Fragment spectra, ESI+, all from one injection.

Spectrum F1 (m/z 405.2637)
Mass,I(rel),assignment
81.070,292,C6H9+
95.086,386,C7H11+
121.101,235,
133.101,238,C10H13+
145.101,286,C11H13+
147.117,279,C11H15+
157.101,268,C12H13+
159.117,310,C12H15+
253.195,331,C19H25+ loss of C5H12O5
327.232,237,C22H31O2+ loss of C2H6O3
333.220,268,C24H29O+ loss of H8O4
351.232,896,C24H31O2+ loss of 3 H2O
363.253,234,C22H35O4+ loss of C2H2O
369.242,1000,C24H33O3+ loss of 2 H2O
370.246,313,
387.253,865,C24H35O4+ loss of H2O
388.256,280,
405.265,788,C24H37O5+ precursor
Identity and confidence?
The ion is C24H37O5+. Class: Steroids and steroid derivatives. Estimated probability 1.00. Retention time: 3.5 min.

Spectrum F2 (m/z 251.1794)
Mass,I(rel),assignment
167.086,195,C13H11+ loss of C6H12
181.101,48,C14H13+ loss of C5H10
208.125,65,
209.133,731,C16H17+ loss of C3H6
210.136,135,
251.179,1000,C19H23+ precursor
Identity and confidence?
The ion is C19H23+. Estimated probability 1.00. Retention time: 3.5 min.

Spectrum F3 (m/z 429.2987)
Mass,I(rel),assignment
81.070,779,C6H9+
93.070,406,C7H9+
95.086,608,C7H11+
99.080,809,C6H11O+
105.070,317,C8H9+
107.086,545,C8H11+
109.101,536,C8H13+
119.086,338,C9H11+
121.101,485,
131.086,299,C10H11+
133.101,338,C10H13+
145.101,376,C11H13+
147.117,360,C11H15+
157.101,387,C12H13+
159.117,465,C12H15+
253.195,301,C19H25+ loss of C8H16O4
411.288,1000,C27H39O3+ loss of H2O
429.302,807,C27H41O4+ precursor
Which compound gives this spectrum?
The ion is C27H41O4+. Class: Steroids and steroid derivatives. Estimated probability 1.00. Retention time: 3.5 min.

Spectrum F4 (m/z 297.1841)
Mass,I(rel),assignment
111.044,86,C6H7O2+ loss of C14H18
113.060,67,C6H9O2+ loss of C14H16
125.060,45,C7H9O2+ loss of C13H16
143.086,57,C11H11+ loss of C9H14O2
147.117,69,C11H15+ loss of C9H10O2
167.086,80,C13H11+ loss of C7H14O2
173.133,175,C13H17+ loss of C7H8O2
181.101,67,C14H13+ loss of C6H12O2
187.148,66,C14H19+ loss of C6H6O2
197.133,49,C15H17+ loss of C5H8O2
209.133,1000,C16H17+ loss of C4H8O2
210.136,185,
237.128,81,C17H17O+ loss of C3H8O
251.179,826,C19H23+ loss of CH2O2
252.183,189,
261.112,105,
279.174,49,C20H23O+ loss of H2O
297.185,580,C20H25O2+ precursor
Best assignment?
The ion is C20H25O2+. Estimated probability 1.00. Retention time: 3.5 min.

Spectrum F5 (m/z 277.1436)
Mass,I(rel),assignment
81.070,113,C6H9+ loss of C10H12O4
93.070,161,C7H9+ loss of C9H12O4
95.086,189,C7H11+ loss of C9H10O4
121.101,199,
151.075,109,C9H11O2+ loss of C7H10O2
165.091,279,C10H13O2+ loss of C6H8O2
189.091,201,C12H13O2+ loss of C4H8O2
203.107,134,C13H15O2+ loss of C3H6O2
213.128,147,C15H17O+ loss of CH2O2 + H2O
215.106,209,C14H15O2+ loss of C2H6O2
217.122,220,C14H17O2+ loss of C2H4O2
231.138,1000,C15H19O2+ loss of CH2O2
231.172,135,
232.141,152,
241.122,337,C16H17O2+ loss of 2 H2O
259.133,783,C16H19O3+ loss of H2O
260.136,144,
277.143,345,C16H21O4+ precursor
Which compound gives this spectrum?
The ion is C16H21O4+. Estimated probability 0.99. Retention time: 3.6 min.
Candidates, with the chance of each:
0.17 CC1=C(C)C(=O)C(CCC2(C)CCC(=O)O2)=C(C)C1=O as [M+H]+
0.11 Tocopheronic acid, CC1=C(C)C(=O)C(CCC(C)(O)CCC(=O)O)=C(C)C1=O as [M+H-H2O]+
0.09 CC(=CCC1=C(C)C(=O)C(C)=C(C)C1=O)CCC(=O)O as [M+H]+
0.63 not listed

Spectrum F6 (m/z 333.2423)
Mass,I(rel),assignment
81.070,104,C6H9+
93.070,81,C7H9+
95.086,104,C7H11+
107.086,142,C8H11+
109.101,67,C8H13+
119.085,72,C9H11+
121.101,118,
133.101,89,C10H13+
135.117,141,C10H15+ loss of C11H18O3
145.101,77,C11H13+ loss of C10H20O3
147.117,122,C11H15+ loss of C10H18O3
149.132,177,C11H17+ loss of C10H16O3
159.117,99,C12H15+ loss of C9H18O3
161.133,154,C12H17+ loss of C9H16O3
269.189,109,C19H25O+ loss of C2H8O2
279.210,83,C21H27+ loss of 3 H2O
297.220,98,C21H29O+ loss of 2 H2O
333.242,1000,C21H33O3+ precursor
Annotation?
C21H33O3+; most likely C21H32O3 as [M+H]+. No structure assigned. Class: Steroids and steroid derivatives. Estimated probability 0.93. Retention time: 3.6 min.
Candidates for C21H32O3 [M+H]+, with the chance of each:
0.09 CC12CCC(O)CC1CCC1C2CCC2(C)C(=CC=O)CCC12O
0.07 CC12CCC3C(CCC4CC(O)CCC43C)C1CC=C2C(=O)CO (in silico)
0.06 CC(=O)C1=CC(O)C2C3CCC4CC(O)CCC4(C)C3CCC12C
0.06 Alfaxalone, CC(=O)C1CCC2C3CCC4CC(O)CCC4(C)C3C(=O)CC12C
0.03 CC(=O)C12OC1CC1C3CCC4CC(O)CCC4(C)C3CCC12C
0.69 not listed

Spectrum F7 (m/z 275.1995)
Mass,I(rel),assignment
81.070,203,C6H9+ loss of C12H18O2
93.070,78,C7H9+ loss of C11H18O2
95.086,1000,C7H11+ loss of C11H16O2
107.086,338,C8H11+ loss of C10H16O2
109.101,209,C8H13+ loss of C10H14O2
121.101,722,
122.104,80,
133.101,78,C10H13+ loss of C8H14O2
139.112,103,C9H15O+ loss of C9H12O
147.080,210,C10H11O+ loss of C8H16O
147.117,91,C11H15+ loss of C7H12O2
167.107,123,C10H15O2+ loss of C8H12
173.133,102,C13H17+ loss of C5H10O2
229.161,83,
229.195,410,C17H25+ loss of CH2O2
230.198,81,
257.190,88,C18H25O+ loss of H2O
275.200,251,C18H27O2+ precursor
Best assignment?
The ion is C18H27O2+. Estimated probability 1.00. Retention time: 3.6 min.

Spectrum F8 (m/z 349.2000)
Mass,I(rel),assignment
81.070,176,C6H9+
95.086,224,C7H11+
107.086,157,C8H11+
109.101,146,C8H13+
121.101,171,
147.117,155,C11H15+
159.117,193,C12H15+ loss of C8H14O5
171.117,305,C13H15+ loss of C7H14O5
239.180,155,C18H23+ loss of C2H6O5
243.175,145,C17H23O+ loss of C3H6O4
257.190,1000,C18H25O+ loss of C2H4O4
258.193,213,
267.175,167,C19H23O+ loss of CH6O4
268.227,202,
285.184,556,C19H25O2+ loss of CH2O2 + H2O
303.195,419,C19H27O3+ loss of CH2O2
331.190,562,C20H27O4+ loss of H2O
349.200,693,C20H29O5+ precursor
Identity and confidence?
The ion is C20H29O5+. Estimated probability 1.00. Retention time: 3.6 min.

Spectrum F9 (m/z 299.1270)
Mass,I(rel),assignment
107.049,797,C7H7O+ (*Cc1cccc(O)c1)
108.052,58,
133.065,1000,C9H9O+ loss of C9H10O3
134.068,95,
145.065,103,C10H9O+ loss of C8H10O3
149.060,82,C9H9O2+ loss of C9H10O2
159.080,47,C11H11O+ loss of C7H8O3
245.096,80,C18H13O+ loss of 3 H2O
263.106,172,C18H15O2+ loss of 2 H2O
281.117,88,C18H17O3+ loss of H2O
Best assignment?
Putatively Enterolactone (C18H18O4, [M+H]+): O=C1OCC(Cc2cccc(O)c2)C1Cc1cccc(O)c1. Class: Lignans, neolignans and related compounds > Furanoid lignans. Retention time: 3.6 min.

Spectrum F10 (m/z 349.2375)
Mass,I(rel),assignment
81.070,336,C6H9+
95.086,403,C7H11+
105.070,335,C8H9+
107.085,495,C8H11+
109.101,369,C8H13+
121.101,340,
145.101,336,C11H13+
147.117,601,C11H15+
149.096,407,C10H13O+
159.117,330,C12H15+ loss of C9H18O4
171.117,542,C13H15+ loss of C8H18O4
173.132,321,C13H17+ loss of C8H16O4
257.190,1000,C18H25O+ loss of C3H8O3
285.184,370,C19H25O2+ loss of C2H8O2
295.205,522,C21H27O+ loss of 3 H2O
313.215,775,C21H29O2+ loss of 2 H2O
331.227,773,C21H31O3+ loss of H2O
349.238,786,C21H33O4+ precursor
Best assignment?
C21H33O4+; most likely C21H32O4 as [M+H]+. No structure assigned. Class: Steroids and steroid derivatives. Estimated probability 0.73. Retention time: 3.7 min.
Candidates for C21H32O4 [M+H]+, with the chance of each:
0.18 CC(=O)C1(O)CCC2C3CCC4CC(O)CCC4(C)C3C(=O)CC21C
0.15 Alfadolone, CC12CC(=O)C3C(CCC4CC(O)CCC43C)C1CCC2C(=O)CO
0.08 CC(=O)C1CCC2(O)C1(C)CCC1C34CCC(O)CC3CCC12OC4
0.07 CC(=O)C1CCC2C3CC(=O)C4CC(O)C(O)CC4(C)C3CCC12C
0.05 CC(=O)C1(O)CCC2C3CC(=O)C4CC(O)CCC4(C)C3CCC21C
0.47 not listed

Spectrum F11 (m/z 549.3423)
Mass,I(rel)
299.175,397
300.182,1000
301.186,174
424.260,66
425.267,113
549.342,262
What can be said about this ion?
Unknown. Retention time: 3.7 min.

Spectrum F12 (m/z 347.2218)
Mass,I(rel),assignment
81.070,301,C6H9+
85.065,761,C5H9O+
95.086,391,C7H11+
107.086,348,C8H11+
109.101,305,C8H13+
119.086,268,C9H11+
121.101,292,
133.101,335,C10H13+
145.101,651,C11H13+
147.117,303,C11H15+
159.117,312,C12H15+ loss of C9H16O4
265.195,316,C20H25+ loss of CH6O4
269.190,318,C19H25O+ loss of C2H6O3
283.205,662,C20H27O+ loss of CH2O2 + H2O
287.200,389,C19H27O2+ loss of C2H4O2
311.200,703,C21H27O2+ loss of 2 H2O
329.211,457,C21H29O3+ loss of H2O
347.222,1000,C21H31O4+ precursor
Annotation?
C21H31O4+; most likely C21H30O4 as [M+H]+. No structure assigned. Estimated probability 0.82. Retention time: 3.7 min.

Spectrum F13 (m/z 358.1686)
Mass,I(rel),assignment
99.044,76,C5H7O2+
199.112,45,C14H15O+ loss of C3H13NO4S
215.143,55,C15H19O+ loss of C2H9NO4S
227.074,203,C11H15O3S+ loss of C6H13NO2
243.138,680,C16H19O2+ loss of CH9NO3S
244.141,135,
261.148,1000,C16H21O3+ loss of CH7NO2S
262.152,189,
323.131,66,C17H23O4S+ loss of H2O + NH3
341.142,313,C17H25O5S+ loss of NH3
342.145,70,
Annotation?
C17H28NO5S+; most likely C17H24O5S as [M+NH4]+. No structure assigned. Estimated probability 0.97. Retention time: 3.8 min.

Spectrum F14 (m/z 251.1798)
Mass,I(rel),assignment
81.070,34,C6H9+ loss of C13H14
95.086,31,C7H11+ loss of C12H12
104.107,79,
167.086,210,C13H11+ loss of C6H12
181.101,53,C14H13+ loss of C5H10
208.125,65,
209.133,750,C16H17+ loss of C3H6
210.136,136,
251.180,1000,C19H23+ precursor
Which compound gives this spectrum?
The ion is C19H23+. Estimated probability 1.00. Retention time: 3.9 min.

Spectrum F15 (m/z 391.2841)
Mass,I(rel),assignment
81.070,137,C6H9+
95.086,133,C7H11+
107.086,154,C8H11+
119.086,122,C9H11+
121.101,154,
133.101,135,C10H13+
135.117,150,C10H15+
145.101,147,C11H13+
147.117,226,C11H15+
159.117,372,C12H15+
161.133,201,C12H17+
173.132,150,C13H17+
319.242,141,C24H31+ loss of H8O4
337.252,553,C24H33O+ loss of 3 H2O
338.256,170,
355.263,1000,C24H35O2+ loss of 2 H2O
356.266,284,
373.273,228,C24H37O3+ loss of H2O
Identity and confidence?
C24H39O4+; most likely C24H38O4 as [M+H]+. No structure assigned. Class: Steroids and steroid derivatives. Estimated probability 0.81. Retention time: 3.9 min.
Candidates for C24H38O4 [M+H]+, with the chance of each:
0.06 3beta,6beta-Dihydroxychol-4-en-24-oic Acid, CC(CCC(=O)O)C1CCC2C3CC(O)C4=CC(O)CCC4(C)C3CCC12C
0.06 3beta,7beta-Dihydroxychol-5-en-24-oic Acid, CC(CCC(=O)O)C1CCC2C3C(O)C=C4CC(O)CCC4(C)C3CCC12C
0.88 not listed

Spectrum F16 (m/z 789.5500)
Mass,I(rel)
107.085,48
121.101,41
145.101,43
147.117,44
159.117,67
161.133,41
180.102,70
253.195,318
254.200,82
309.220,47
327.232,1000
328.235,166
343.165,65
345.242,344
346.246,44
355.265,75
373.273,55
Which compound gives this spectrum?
Unassigned. Retention time: 3.9 min.

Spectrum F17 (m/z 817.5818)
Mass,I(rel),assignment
81.070,67,C6H9+
95.086,51,C7H11+
121.101,57,
133.101,54,C10H13+
135.117,62,C10H15+
145.101,72,C11H13+
147.117,95,C11H15+
159.117,209,C12H15+
161.133,119,C12H17+
173.133,82,C13H17+
199.148,51,C15H19+
213.164,61,C16H21+
319.242,73,C24H31+
337.252,203,C24H33O+
355.263,1000,C24H35O2+
356.266,222,
373.274,570,C24H37O3+
374.277,123,
What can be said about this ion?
The ion is C48H81O10+. Class: Steroids and steroid derivatives. Estimated probability 1.00. Retention time: 3.9 min.
Candidates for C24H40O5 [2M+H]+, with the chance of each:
0.30 Muricholic acid, CC(CCC(=O)O)C1CCC2C3C(O)C(O)C4CC(O)CCC4(C)C3CCC12C
0.70 not listed

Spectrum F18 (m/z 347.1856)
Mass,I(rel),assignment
81.070,572,C6H9+
107.086,195,C8H11+
109.101,188,C8H13+
119.086,205,C9H11+
121.101,265,
135.117,224,C10H15+
147.117,309,C11H15+
149.133,176,C11H17+ loss of C9H10O5
161.133,578,C12H17+ loss of C8H10O5
173.132,220,C13H17+ loss of C7H10O5
175.148,294,C13H19+ loss of C7H8O5
193.122,360,C12H17O2+ loss of C8H10O3
255.211,1000,
256.214,208,
311.236,175,
329.247,886,
330.251,241,
347.184,212,C20H27O5+ precursor
Annotation?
The ion is C20H27O5+. Estimated probability 0.99. Retention time: 3.9 min.

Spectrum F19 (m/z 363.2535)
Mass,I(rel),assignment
105.070,116,C8H9+
121.101,133,
133.101,160,C10H13+
145.101,115,C11H13+
147.117,130,C11H15+
151.112,125,C10H15O+
159.117,360,C12H15+
161.133,122,C12H17+
173.133,112,C13H17+ loss of C9H18O4
211.133,118,C12H19O3+ loss of C10H16O
253.195,387,C19H25+ loss of C3H10O4
271.205,180,C19H27O+ loss of C3H8O3
283.169,215,C19H23O2+ loss of C3H12O2
309.220,108,C22H29O+ loss of 3 H2O
327.231,549,C22H31O2+ loss of 2 H2O
328.235,135,
345.243,1000,C22H33O3+ loss of H2O
346.246,267,
Identity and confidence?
C22H35O4+; most likely C22H34O4 as [M+H]+. No structure assigned. Class: Steroids and steroid derivatives. Estimated probability 0.82. Retention time: 3.9 min.
Candidates, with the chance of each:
0.12 Dinorhyocholic acid, CC(C(=O)O)C1CCC2C3C(O)C(O)C4CC(O)CCC4(C)C3CCC12C as [M+H-H2O]+
0.09 CC1C(=O)OC2CC3C4CCC5CC(O)C(O)CC5(C)C4CCC3(C)C21 as [M+H]+
0.08 CC(C(=O)O)C1CCC2C3CCC4CC(O)CCC4(C)C3C(=O)CC12C as [M+H]+
0.07 Dinoravicholic acid, CC(C(=O)O)C1C(O)CC2C3C(O)CC4CC(O)CCC4(C)C3CCC21C as [M+H-H2O]+
0.64 not listed

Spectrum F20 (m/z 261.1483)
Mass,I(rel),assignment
119.086,86,C9H11+ loss of C7H10O3
121.065,53,C8H9O+ loss of C8H12O2
123.080,51,C8H11O+ loss of C8H10O2
135.080,87,C9H11O+ loss of C7H10O2
147.080,1000,C10H11O+ loss of C6H10O2
148.084,113,
215.143,100,C15H19O+ loss of CH2O2
225.128,54,C16H17O+ loss of 2 H2O
243.138,191,C16H19O2+ loss of H2O
261.148,410,C16H21O3+ precursor
What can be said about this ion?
The ion is C16H21O3+. Estimated probability 1.00. Retention time: 3.9 min.

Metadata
Source: Rattus norvegicus
MS platform: Q Exactive
Preparation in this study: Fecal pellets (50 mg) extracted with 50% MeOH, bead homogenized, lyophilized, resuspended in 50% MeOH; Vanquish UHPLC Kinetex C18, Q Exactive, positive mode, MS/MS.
Material: feces
Data set: ONR RatStudy
